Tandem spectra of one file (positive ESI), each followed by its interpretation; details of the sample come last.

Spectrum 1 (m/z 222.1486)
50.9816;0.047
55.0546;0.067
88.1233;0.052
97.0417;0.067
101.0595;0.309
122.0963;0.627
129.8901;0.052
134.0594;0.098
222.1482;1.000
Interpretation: Main product ions: 134.0594 C8H8NO+, 122.0963 C8H12N+, 101.0595 C5H9O2+, 55.0546 C4H7+. Composition C13H20NO2+; not identified further. Estimated probability 1.00. Retention 60 s.
Structure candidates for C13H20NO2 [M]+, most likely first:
  0.14 Cc1cc(C)[n+](CCCCC(=O)O)c(C)c1 (in silico)
  0.86 not listed

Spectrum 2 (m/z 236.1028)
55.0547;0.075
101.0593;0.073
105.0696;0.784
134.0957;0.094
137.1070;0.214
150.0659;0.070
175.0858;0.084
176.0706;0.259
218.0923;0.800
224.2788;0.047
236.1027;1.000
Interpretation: Main product ions: 218.0923 C11H12N3O2+, 105.0696 C8H9+. C11H14N3O3+; most likely C11H13N3O3 as [M+H]+. No structure assigned. Estimated probability 0.85. Retention 55 s.

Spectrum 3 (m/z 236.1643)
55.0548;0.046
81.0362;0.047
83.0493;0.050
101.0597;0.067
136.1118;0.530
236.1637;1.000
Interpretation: Fragments: 136.1118 C9H14N+, 101.0597 C5H9O2+, 83.0493 C5H7O+, 55.0548 C4H7+. Composition C14H22NO2+; not identified further. Estimated probability 1.00. Retention 132 s.

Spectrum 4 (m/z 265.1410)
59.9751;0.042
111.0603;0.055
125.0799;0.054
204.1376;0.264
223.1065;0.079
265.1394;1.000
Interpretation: No annotation. Retention 139 s.

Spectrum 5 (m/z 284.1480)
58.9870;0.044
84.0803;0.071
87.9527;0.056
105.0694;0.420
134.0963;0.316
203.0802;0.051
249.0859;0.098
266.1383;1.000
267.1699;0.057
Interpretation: Fragments: 266.1383 C14H20NO4+, 134.0963 C9H12N+, 105.0694 C8H9+, 84.0803 C5H10N+. C14H22NO5+; most likely C14H21NO5 as [M+H]+. No structure assigned. Estimated probability 0.96. Retention 40 s.

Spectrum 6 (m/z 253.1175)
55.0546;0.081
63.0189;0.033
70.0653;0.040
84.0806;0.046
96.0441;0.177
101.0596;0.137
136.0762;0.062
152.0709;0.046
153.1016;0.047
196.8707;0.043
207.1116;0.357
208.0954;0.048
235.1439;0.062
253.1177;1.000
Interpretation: Assigned ions: 207.1116 C11H15N2O2+, 96.0441 C5H6NO+. Best ion formula, uncertain: C12H17N2O4+. Estimated probability 0.78. Retention 35 s.

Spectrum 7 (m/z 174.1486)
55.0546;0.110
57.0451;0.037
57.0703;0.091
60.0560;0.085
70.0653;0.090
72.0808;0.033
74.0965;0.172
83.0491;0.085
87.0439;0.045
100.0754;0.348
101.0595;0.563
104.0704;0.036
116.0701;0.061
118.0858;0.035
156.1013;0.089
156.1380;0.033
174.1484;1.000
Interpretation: Fragments: 101.0595 C5H9O2+, 100.0754 C5H10NO+, 74.0965 C4H12N+. C9H20NO2+; most likely C9H19NO2 as [M+H]+. No structure assigned. Estimated probability 0.95. Retention 31 s.

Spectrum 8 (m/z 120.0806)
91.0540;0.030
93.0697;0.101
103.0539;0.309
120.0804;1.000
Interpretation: Fragment formulas: 103.0539 C8H7+, 93.0697 C7H9+. Composition C8H10N+; not identified further. Estimated probability 1.00. Retention 29 s.

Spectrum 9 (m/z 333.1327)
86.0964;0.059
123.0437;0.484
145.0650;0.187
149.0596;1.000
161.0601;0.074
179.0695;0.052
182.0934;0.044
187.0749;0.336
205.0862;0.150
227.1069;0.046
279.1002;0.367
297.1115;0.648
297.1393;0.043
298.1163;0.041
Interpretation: Peaks explained: 297.1115 C18H17O4+, 149.0596 C9H9O2+. Composition C18H21O6+; not identified further. Estimated probability 1.00. Retention 160 s.

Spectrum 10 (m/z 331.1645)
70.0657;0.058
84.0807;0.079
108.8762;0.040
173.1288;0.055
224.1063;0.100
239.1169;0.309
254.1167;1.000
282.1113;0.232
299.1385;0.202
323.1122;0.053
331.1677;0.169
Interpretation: Best ion formula, uncertain: C18H23N2O4+. Estimated probability 0.62. Retention 143 s.

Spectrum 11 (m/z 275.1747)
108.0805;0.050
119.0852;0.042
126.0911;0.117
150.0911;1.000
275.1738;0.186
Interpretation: Main product ions: 150.0911 C9H12NO+, 126.0911 C7H12NO+, 108.0805 C7H10N+. Best ion formula, uncertain: C16H23N2O2+. Estimated probability 0.73. Retention 220 s.

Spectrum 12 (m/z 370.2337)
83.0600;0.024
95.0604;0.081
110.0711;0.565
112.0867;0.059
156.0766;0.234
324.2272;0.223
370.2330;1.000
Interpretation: Main product ions: 324.2272 C17H30N3O3+, 156.0766 C6H10N3O2+, 110.0711 C5H8N3+. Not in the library, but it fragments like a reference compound (CCCCCCCCCCCC(=O)NC(Cc1c[nH]cn1)C(=O)O) offset by +31.9898 = +O2. (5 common, 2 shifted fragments) So [M+H]+ of C18H31N3O5. Suggests two more oxygens. The formula is firmer than the structure. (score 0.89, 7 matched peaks). Retention 154 s.

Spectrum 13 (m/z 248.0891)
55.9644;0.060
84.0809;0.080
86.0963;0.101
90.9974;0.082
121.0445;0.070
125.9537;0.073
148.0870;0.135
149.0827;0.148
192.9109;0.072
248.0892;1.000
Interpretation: Composition C11H15NNaO4+; not identified further. This ion alone may not settle the call. Estimated probability 0.95. Retention 40 s.

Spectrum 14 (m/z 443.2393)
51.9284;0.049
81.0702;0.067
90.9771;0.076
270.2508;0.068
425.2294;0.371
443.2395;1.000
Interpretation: Assigned ions: 425.2294 C24H34NaO5+, 81.0702 C6H9+. Composition C24H36NaO6+; not identified further. Estimated probability 0.97. Retention 238 s.

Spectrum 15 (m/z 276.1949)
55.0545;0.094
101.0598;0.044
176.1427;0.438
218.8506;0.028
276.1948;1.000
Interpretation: Composition C17H26NO2+; not identified further. Estimated probability 0.99. Retention 213 s.

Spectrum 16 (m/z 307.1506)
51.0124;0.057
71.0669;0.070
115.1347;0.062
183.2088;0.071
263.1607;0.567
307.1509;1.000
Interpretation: Composition C15H24NaO5+; not identified further. Estimated probability 0.95. Retention 178 s.

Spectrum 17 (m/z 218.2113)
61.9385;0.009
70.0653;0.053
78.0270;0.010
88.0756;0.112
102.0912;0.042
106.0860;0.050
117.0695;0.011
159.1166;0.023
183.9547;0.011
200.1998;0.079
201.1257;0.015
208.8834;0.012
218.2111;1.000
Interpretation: Composition C12H28NO2+; not identified further. Estimated probability 1.00. Retention 203 s.

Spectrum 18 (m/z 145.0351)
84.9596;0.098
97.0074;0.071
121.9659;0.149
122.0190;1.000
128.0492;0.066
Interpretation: No confident match or formula. Retention 142 s.

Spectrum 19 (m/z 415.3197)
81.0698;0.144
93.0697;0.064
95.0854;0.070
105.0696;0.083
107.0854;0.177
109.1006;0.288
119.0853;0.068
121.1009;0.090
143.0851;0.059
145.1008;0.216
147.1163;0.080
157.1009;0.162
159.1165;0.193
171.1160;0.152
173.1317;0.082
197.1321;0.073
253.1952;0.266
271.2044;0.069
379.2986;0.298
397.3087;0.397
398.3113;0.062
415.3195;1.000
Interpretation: Main product ions: 397.3087 C27H41O2+, 379.2986 C27H39O+, 109.1006 C8H13+. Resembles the [M+H-H2O]+ spectrum of cholestan-6-oxo-3,5-diol (LMST01010126) (CC(C)CCCC(C)C1CCC2C3CC(=O)C4(O)CC(O)CCC4(C)C3CCC12C, m/z 401.3414); the precursor differs by +O -H2. 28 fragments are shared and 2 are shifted. Ion formula C27H43O3+. The link is tentative. Retention 240 s.

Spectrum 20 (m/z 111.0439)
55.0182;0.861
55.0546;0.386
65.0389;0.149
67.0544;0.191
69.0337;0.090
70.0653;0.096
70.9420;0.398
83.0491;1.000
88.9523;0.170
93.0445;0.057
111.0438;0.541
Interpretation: Fragments: 83.0491 C5H7O+, 55.0182 C3H3O+. Composition C6H7O2+; not identified further. Estimated probability 1.00. Retention 30 s.

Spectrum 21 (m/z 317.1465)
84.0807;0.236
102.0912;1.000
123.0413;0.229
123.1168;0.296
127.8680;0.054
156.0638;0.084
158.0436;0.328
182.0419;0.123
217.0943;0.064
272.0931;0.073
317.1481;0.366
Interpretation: Composition C15H22N2NaO4+; not identified further. This ion alone may not settle the call. Estimated probability 0.95. Retention 123 s.

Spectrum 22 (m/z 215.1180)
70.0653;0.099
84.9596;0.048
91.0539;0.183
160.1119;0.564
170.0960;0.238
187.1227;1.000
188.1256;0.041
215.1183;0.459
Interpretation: Main product ions: 187.1227 C12H15N2+, 170.0960 C12H12N+, 160.1119 C11H14N+, 91.0539 C7H7+, 70.0653 C4H8N+. Composition C13H15N2O+; not identified further. Estimated probability 0.97. Retention 168 s.

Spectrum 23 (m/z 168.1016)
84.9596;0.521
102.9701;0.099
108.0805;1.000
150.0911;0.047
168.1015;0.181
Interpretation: Peaks explained: 150.0911 C9H12NO+, 108.0805 C7H10N+. C9H14NO2+; most likely C9H13NO2 as [M+H]+. No structure assigned. Estimated probability 0.99. Retention 207 s.

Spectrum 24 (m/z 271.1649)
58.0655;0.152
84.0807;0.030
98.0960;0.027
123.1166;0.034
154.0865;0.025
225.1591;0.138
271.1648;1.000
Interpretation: Fragments: 225.1591 C12H21N2O2+, 58.0655 C3H8N+. C13H23N2O4+; most likely C13H22N2O4 as [M+H]+. No structure assigned. Estimated probability 0.74. Retention 135 s.

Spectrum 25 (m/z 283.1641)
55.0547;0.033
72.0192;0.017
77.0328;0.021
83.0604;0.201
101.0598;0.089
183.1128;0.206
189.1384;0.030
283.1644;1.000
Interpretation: Fragment formulas: 183.1128 C9H15N2O2+, 83.0604 C4H7N2+. Best ion formula, uncertain: C14H23N2O4+. Estimated probability 0.62. Retention 55 s.
Structure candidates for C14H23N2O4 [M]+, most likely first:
  0.16 Cc1n(CCCCC(=O)O)cc[n+]1CCCCC(=O)O (in silico)
  0.84 not listed

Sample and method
Organism: Rattus
MS platform: Q Exactive
Preparation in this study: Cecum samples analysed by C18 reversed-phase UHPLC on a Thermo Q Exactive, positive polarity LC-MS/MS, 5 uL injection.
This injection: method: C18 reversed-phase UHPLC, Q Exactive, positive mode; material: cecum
Dataset: SEED - Rat Cecum
